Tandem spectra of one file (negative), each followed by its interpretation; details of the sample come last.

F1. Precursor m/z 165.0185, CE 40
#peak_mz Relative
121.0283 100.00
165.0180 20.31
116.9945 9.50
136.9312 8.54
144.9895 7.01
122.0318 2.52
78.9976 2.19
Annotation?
Likely formula C8H6O4 ([M-H]-, ion C8H5O4-). Retention 327 s.
Assigned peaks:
  m/z 121.0283 C7H5O2-
  m/z 165.0180 C8H5O4- (precursor)
Candidates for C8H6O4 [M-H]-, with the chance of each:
  Terephthalic acid, O=C(O)c1ccc(C(=O)O)cc1 (27%)
  other (73%)

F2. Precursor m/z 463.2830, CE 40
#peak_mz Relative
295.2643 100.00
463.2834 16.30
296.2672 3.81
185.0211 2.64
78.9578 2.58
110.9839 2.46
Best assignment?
Likely formula C23H45O7P ([M-H]-, ion C23H44O7P-). Class: Glycerophospholipids. Retention 352 s.
Assigned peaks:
  m/z 295.2643 C19H35O2-
  m/z 463.2834 C23H44O7P- (precursor)

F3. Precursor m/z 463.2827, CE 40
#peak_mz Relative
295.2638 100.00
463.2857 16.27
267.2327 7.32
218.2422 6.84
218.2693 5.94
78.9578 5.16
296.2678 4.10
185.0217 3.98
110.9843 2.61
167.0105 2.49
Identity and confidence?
Likely formula C23H45O7P ([M-H]-, ion C23H44O7P-). Class: Glycerophospholipids. Retention 331 s.
Assigned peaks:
  m/z 78.9578 O3P-
  m/z 267.2327 C17H31O2-
  m/z 295.2638 C19H35O2-
  m/z 463.2857 C23H44O7P- (precursor)

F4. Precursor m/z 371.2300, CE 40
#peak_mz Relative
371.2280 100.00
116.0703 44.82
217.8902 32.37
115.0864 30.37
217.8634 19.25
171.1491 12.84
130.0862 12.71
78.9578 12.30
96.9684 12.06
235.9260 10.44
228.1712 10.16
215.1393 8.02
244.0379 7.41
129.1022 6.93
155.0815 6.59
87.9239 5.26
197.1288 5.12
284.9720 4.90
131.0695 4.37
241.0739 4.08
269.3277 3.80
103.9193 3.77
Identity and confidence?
Likely formula C17H32N4O5 ([M-H]-, ion C17H31N4O5-). Class: Polypeptides. Retention 325 s.
Assigned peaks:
  m/z 115.0864 C5H11N2O-
  m/z 116.0703 C5H10NO2-
  m/z 129.1022 C6H13N2O-
  m/z 130.0862 C6H12NO2-
  m/z 155.0815 C7H11N2O2-
  m/z 171.1491 C9H19N2O-
  m/z 197.1288 C10H17N2O2-
  m/z 215.1393 C10H19N2O3-
  m/z 228.1712 C11H22N3O2-
  m/z 371.2280 C17H31N4O5- (precursor)
Candidates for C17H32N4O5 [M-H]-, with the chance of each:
  CC(C)C(N)C(=O)NCC(=O)NC(C(=O)NC(C(=O)O)C(C)C)C(C)C (in silico) (11%)
  other (89%)

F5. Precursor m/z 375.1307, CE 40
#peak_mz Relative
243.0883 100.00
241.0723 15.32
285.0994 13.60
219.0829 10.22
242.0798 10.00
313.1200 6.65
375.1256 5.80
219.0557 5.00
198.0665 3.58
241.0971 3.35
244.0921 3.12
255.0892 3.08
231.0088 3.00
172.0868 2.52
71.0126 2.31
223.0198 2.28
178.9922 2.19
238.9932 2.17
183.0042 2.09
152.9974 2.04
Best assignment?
Likely formula C17H20N4O6 ([M-H]-, ion C17H19N4O6-). Retention 337 s.
Assigned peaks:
  m/z 243.0883 C12H11N4O2-
  m/z 375.1256 C17H19N4O6- (precursor)

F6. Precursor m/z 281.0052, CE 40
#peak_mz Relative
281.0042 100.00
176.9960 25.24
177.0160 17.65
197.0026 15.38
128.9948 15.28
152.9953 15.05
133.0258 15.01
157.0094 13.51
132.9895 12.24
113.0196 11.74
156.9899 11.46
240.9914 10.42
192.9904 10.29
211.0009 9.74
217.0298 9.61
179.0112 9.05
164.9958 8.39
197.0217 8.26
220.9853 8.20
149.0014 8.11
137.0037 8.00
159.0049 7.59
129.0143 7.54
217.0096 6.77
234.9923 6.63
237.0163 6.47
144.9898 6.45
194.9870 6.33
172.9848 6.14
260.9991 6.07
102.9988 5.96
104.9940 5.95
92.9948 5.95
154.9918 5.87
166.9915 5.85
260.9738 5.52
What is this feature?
Ion formula C8H4F7O3-; adduct and structure open. This ion alone may not settle the call. Retention 327 s.
Assigned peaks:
  m/z 92.9948 C3F3-
  m/z 102.9988 C4HF2O-
  m/z 113.0196 C6H3F2-
  m/z 129.0143 C6H3F2O-
  m/z 132.9895 C5F3O-
  m/z 133.0258 C6H4F3-
  m/z 154.9918 C5F5-
  m/z 156.9899 C2F7-
  m/z 164.9958 C6HF4O-
  m/z 166.9915 C6F5-
  m/z 179.0112 C7H3F4O-
  m/z 192.9904 C7HF4O2-
  m/z 211.0009 C7H3F4O3-
  m/z 237.0163 C7H4F7O-
  m/z 260.9991 C8H3F6O3-
  m/z 281.0042 C8H4F7O3- (precursor)

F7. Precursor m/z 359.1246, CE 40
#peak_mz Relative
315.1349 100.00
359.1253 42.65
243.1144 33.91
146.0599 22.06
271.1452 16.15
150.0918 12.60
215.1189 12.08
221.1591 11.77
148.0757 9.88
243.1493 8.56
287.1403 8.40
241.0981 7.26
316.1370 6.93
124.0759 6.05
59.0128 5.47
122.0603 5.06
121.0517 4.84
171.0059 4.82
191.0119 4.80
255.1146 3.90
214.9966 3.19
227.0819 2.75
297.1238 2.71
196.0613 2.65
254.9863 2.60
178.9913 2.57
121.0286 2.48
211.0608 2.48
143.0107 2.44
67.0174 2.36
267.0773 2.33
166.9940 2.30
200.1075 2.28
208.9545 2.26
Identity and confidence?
Likely formula C18H20N2O6 ([M-H]-, ion C18H19N2O6-). Class: Tetrapyrroles and derivatives. Retention 333 s.
Assigned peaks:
  m/z 59.0128 C2H3O2-
  m/z 122.0603 C7H8NO-
  m/z 124.0759 C7H10NO-
  m/z 146.0599 C9H8NO-
  m/z 148.0757 C9H10NO-
  m/z 150.0918 C9H12NO-
  m/z 215.1189 C13H15N2O-
  m/z 241.0981 C14H13N2O2-
  m/z 243.1144 C14H15N2O2-
  m/z 243.1493 C15H19N2O-
  m/z 271.1452 C16H19N2O2-
  m/z 287.1403 C16H19N2O3-
  m/z 315.1349 C17H19N2O4-
  m/z 359.1253 C18H19N2O6- (precursor)
Candidates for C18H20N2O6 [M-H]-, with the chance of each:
  CC1=C(CCC(=O)O)C(=Cc2[nH]c(C=O)c(C)c2CCC(=O)O)NC1=O (in silico) (12%)
  other (88%)

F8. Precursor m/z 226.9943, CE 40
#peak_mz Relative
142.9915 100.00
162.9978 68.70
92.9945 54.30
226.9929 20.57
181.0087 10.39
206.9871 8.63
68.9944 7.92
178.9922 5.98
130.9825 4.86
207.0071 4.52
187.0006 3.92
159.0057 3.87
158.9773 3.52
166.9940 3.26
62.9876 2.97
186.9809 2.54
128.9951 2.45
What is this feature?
Ion formula C5H2F7O2-; adduct and structure open. Retention 335 s.
Assigned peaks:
  m/z 68.9944 CF3-
  m/z 92.9945 C3F3-
  m/z 142.9915 C4F5-
  m/z 162.9978 C4HF6-
  m/z 178.9922 C4HF6O-
  m/z 206.9871 C5HF6O2-
  m/z 226.9929 C5H2F7O2- (precursor)

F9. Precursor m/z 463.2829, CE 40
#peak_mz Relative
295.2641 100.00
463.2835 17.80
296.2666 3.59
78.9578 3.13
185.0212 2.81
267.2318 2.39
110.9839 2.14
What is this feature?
Likely formula C23H45O7P ([M-H]-, ion C23H44O7P-). Class: Glycerophospholipids. Retention 342 s.
Assigned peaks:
  m/z 295.2641 C19H35O2-
  m/z 463.2835 C23H44O7P- (precursor)

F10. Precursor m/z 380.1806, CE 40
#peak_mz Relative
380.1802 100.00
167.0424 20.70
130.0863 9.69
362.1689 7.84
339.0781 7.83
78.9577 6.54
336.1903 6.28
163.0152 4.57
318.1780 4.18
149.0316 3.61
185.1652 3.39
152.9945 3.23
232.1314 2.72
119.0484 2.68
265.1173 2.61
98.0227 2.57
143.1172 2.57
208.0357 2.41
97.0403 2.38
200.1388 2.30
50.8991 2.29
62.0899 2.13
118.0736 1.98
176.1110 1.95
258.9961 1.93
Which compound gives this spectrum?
Ion formula C16H27N3NaO6-; adduct and structure open. This ion alone may not settle the call. Retention 326 s.
Assigned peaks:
  m/z 97.0403 C4H5N2O-
  m/z 98.0227 C2H5NNaO2-
  m/z 130.0863 C6H12NO2-
  m/z 143.1172 C7H15N2O-
  m/z 149.0316 C5H6N2NaO2-
  m/z 167.0424 C5H8N2NaO3-
  m/z 185.1652 C10H21N2O-
  m/z 200.1388 C9H18N3O2-
  m/z 232.1314 C12H19NNaO2-
  m/z 318.1780 C15H25N3NaO3-
  m/z 336.1903 C15H27N3NaO4-
  m/z 362.1689 C16H25N3NaO5-
  m/z 380.1802 C16H27N3NaO6- (precursor)

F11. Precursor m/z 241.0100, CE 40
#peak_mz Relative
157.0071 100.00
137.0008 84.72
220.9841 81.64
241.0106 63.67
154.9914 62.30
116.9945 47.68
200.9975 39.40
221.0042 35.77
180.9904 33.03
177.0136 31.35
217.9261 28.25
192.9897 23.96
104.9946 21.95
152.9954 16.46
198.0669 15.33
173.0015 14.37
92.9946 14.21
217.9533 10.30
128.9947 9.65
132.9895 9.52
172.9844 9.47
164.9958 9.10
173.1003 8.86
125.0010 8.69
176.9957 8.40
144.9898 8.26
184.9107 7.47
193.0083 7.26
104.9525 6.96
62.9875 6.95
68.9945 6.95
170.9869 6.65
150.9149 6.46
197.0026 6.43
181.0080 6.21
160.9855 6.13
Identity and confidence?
Ion formula C6H4F7O2-; adduct and structure open. Retention 342 s.
Assigned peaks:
  m/z 62.9875 CFO2-
  m/z 68.9945 CF3-
  m/z 92.9946 C3F3-
  m/z 104.9946 C4F3-
  m/z 116.9945 C5F3-
  m/z 137.0008 C5HF4-
  m/z 152.9954 C5HF4O-
  m/z 154.9914 C5F5-
  m/z 157.0071 C5H2F5-
  m/z 172.9844 C2F7O-
  m/z 173.0015 C5H2F5O-
  m/z 177.0136 C5H3F6-
  m/z 181.0080 C4H3F6O-
  m/z 192.9897 C5F7-
  m/z 193.0083 C5H3F6O-
  m/z 197.0026 C4H3F6O2-
  m/z 221.0042 C6H3F6O2-
  m/z 241.0106 C6H4F7O2- (precursor)

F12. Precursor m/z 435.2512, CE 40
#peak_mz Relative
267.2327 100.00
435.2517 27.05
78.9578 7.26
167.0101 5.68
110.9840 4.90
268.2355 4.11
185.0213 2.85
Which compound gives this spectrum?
[M-H]- of LPA 18:1, C21H41O7P. Retention 331 s.
Assigned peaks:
  m/z 78.9578 O3P-
  m/z 110.9840 CH4O4P-
  m/z 167.0101 C4H8O5P-
  m/z 267.2327 C17H31O2-
  m/z 435.2517 C21H40O7P- (precursor)

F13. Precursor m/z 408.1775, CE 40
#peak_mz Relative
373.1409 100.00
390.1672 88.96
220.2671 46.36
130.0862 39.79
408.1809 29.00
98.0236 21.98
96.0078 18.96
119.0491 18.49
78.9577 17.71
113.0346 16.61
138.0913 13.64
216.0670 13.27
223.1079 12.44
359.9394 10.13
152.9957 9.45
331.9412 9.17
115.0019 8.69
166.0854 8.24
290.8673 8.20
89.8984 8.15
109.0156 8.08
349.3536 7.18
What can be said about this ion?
Ion formula C19H26N3O7-; adduct and structure open. Class: Polypeptides. Retention 328 s.
Assigned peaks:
  m/z 96.0078 C4H2NO2-
  m/z 98.0236 C4H4NO2-
  m/z 113.0346 C4H5N2O2-
  m/z 119.0491 C8H7O-
  m/z 130.0862 C6H12NO2-
  m/z 138.0913 C8H12NO-
  m/z 166.0854 C9H12NO2-
  m/z 216.0670 C12H10NO3-
  m/z 223.1079 C11H15N2O3-
  m/z 373.1409 C19H21N2O6-
  m/z 390.1672 C19H24N3O6-

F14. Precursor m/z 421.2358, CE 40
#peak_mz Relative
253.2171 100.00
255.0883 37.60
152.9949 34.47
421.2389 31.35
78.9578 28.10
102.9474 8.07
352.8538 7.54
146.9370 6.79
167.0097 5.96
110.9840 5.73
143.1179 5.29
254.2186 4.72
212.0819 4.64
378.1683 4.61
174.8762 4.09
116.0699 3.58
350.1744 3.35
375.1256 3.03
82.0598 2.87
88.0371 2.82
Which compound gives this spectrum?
Likely formula C20H39O7P ([M-H]-, ion C20H38O7P-). Class: Glycerophospholipids. Retention 329 s.
Assigned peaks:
  m/z 78.9578 O3P-
  m/z 110.9840 CH4O4P-
  m/z 152.9949 C3H6O5P-
  m/z 167.0097 C4H8O5P-
  m/z 253.2171 C16H29O2-
  m/z 421.2389 C20H38O7P- (precursor)
Candidates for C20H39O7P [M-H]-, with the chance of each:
  CCCCCCC=CCCCCCCCC(=O)OCC(O)COP(=O)(O)OC (in silico) (7%)
  other (93%)

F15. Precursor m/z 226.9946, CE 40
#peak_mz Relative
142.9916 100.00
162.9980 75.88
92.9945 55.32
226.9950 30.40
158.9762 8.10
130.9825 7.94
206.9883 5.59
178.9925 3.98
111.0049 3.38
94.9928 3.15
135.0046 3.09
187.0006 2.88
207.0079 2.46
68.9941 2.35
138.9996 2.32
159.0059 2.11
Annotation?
Ion formula C5H2F7O2-; adduct and structure open. Retention 324 s.
Assigned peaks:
  m/z 92.9945 C3F3-
  m/z 142.9916 C4F5-
  m/z 162.9980 C4HF6-
  m/z 206.9883 C5HF6O2-
  m/z 226.9950 C5H2F7O2- (precursor)

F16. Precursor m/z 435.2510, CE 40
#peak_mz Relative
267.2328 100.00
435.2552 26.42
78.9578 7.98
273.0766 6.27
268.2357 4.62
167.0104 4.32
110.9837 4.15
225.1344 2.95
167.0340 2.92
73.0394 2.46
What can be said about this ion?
[M-H]- of LPA 18:1, C21H41O7P. Retention 342 s.
Assigned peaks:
  m/z 78.9578 O3P-
  m/z 110.9837 CH4O4P-
  m/z 167.0104 C4H8O5P-
  m/z 267.2328 C17H31O2-

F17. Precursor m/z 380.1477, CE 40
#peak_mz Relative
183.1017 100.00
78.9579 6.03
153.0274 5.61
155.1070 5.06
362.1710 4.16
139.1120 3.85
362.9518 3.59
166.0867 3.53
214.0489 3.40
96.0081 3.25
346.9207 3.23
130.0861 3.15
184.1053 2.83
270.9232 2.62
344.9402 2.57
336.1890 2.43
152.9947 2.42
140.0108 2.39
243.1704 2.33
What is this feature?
Unassigned. Retention 337 s.

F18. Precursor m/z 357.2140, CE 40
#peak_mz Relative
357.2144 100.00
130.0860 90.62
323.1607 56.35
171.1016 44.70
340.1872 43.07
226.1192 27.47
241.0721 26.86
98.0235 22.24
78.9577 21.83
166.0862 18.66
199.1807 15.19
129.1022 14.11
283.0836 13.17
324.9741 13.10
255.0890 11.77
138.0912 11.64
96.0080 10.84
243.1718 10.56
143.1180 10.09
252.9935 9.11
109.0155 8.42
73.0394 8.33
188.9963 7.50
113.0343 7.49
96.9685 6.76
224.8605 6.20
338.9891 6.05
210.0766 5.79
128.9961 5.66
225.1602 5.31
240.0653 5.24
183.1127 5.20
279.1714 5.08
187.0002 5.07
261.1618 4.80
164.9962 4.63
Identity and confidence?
Likely formula C16H30N4O5 ([M-H]-, ion C16H29N4O5-). Class: Polypeptides. Retention 337 s.
Assigned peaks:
  m/z 73.0394 C2H5N2O-
  m/z 96.0080 C4H2NO2-
  m/z 98.0235 C4H4NO2-
  m/z 113.0343 C4H5N2O2-
  m/z 129.1022 C6H13N2O-
  m/z 130.0860 C6H12NO2-
  m/z 138.0912 C8H12NO-
  m/z 143.1180 C7H15N2O-
  m/z 166.0862 C9H12NO2-
  m/z 171.1016 C9H15O3-
  m/z 183.1127 C9H15N2O2-
  m/z 199.1807 C11H23N2O-
  m/z 210.0766 C10H12NO4-
  m/z 225.1602 C12H21N2O2-
  m/z 226.1192 C10H16N3O3-
  m/z 243.1718 C12H23N2O3-
  m/z 279.1714 C15H23N2O3-
  m/z 340.1872 C16H26N3O5-
  m/z 357.2144 C16H29N4O5- (precursor)

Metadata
Organism: Edwardsiella tarda
MS platform: Agilent 6470A
This injection: strain: ATCC 15947; treatment: control (no arginine); material: Bacterial cells; medium: M9 minimal medium; time: 5 h; sample source: Wild-type
Project: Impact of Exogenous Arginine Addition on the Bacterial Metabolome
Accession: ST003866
